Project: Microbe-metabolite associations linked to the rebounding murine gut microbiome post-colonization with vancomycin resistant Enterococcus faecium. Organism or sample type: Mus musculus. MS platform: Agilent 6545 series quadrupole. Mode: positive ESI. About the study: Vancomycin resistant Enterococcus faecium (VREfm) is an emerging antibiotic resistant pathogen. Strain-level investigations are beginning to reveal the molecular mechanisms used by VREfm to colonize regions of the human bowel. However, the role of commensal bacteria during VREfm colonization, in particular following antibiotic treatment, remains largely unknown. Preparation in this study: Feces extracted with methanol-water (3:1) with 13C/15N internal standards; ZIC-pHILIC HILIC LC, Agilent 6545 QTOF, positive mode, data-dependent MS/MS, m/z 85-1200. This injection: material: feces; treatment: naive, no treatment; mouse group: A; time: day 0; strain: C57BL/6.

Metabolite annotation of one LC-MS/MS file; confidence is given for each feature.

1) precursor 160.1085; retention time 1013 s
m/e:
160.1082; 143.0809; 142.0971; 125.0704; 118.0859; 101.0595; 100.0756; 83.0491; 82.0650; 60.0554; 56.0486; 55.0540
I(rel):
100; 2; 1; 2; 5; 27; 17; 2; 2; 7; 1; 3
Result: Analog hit: 4-guanidinobutanoic acid | N=C(N)NCCCC(=O)O | [M+H]+ | delta +14.0157 | +CH2. Formula C6H13N3O2, [M+H]+. Treat the relationship as a lead only.

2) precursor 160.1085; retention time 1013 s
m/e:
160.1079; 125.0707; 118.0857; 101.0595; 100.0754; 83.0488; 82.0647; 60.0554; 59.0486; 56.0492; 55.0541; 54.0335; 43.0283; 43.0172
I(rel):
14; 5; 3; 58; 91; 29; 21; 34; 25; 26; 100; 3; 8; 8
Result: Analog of 4-guanidinobutanoic acid (N=C(N)NCCCC(=O)O); mass difference +14.0157, +CH2. Likely C6H13N3O2, observed as [M+H]+. Suggests one more CH2 (methylated form or homolog). The link is tentative.

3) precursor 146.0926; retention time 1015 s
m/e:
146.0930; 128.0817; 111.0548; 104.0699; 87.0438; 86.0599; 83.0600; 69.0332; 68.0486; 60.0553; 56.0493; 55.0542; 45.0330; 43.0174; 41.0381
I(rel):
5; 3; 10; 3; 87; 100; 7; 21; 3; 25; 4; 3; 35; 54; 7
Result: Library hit: 4-guanidinobutanoic acid; C5H11N3O2; [M+H]+; N=C(N)NCCCC(=O)O.

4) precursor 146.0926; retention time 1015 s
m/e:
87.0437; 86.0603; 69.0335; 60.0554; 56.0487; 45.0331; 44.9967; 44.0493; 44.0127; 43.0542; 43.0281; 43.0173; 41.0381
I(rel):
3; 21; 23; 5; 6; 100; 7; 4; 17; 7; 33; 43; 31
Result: C5H11N3O2, seen as [M+H]+. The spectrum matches 4-guanidinobutanoic acid, N=C(N)NCCCC(=O)O (MSI level 2).

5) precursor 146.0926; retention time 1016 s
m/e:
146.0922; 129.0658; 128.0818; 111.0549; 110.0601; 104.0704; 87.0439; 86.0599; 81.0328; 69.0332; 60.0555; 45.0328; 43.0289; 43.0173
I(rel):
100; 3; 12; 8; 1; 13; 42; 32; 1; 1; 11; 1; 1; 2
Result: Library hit: 4-guanidinobutanoic acid; C5H11N3O2; [M+H]+; O=C(O)CCCNC(=N)N.

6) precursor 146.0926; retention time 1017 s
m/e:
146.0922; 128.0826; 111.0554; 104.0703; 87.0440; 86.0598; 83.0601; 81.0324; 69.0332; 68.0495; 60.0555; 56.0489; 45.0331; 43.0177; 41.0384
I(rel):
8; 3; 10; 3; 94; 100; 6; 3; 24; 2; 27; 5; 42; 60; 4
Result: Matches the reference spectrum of 4-guanidinobutanoic acid. Formula C5H11N3O2, ion [M+H]+, structure C(=O)(O)CCCNC(=N)N.

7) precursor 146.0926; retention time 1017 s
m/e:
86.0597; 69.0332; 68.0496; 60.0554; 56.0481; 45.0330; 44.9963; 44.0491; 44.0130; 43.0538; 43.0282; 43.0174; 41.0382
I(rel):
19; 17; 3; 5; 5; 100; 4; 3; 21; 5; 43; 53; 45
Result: [M+H]+ of 4-guanidinobutanoic acid (C5H11N3O2); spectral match. N=C(N)NCCCC(=O)O

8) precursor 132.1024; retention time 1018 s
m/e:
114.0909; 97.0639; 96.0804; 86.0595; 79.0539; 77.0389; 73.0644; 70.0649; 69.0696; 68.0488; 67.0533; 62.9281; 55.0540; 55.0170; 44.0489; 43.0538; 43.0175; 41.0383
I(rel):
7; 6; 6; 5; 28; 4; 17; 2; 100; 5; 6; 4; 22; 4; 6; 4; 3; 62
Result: Ion formula C6H14NO2+; adduct and structure open. Confidence 1.00.
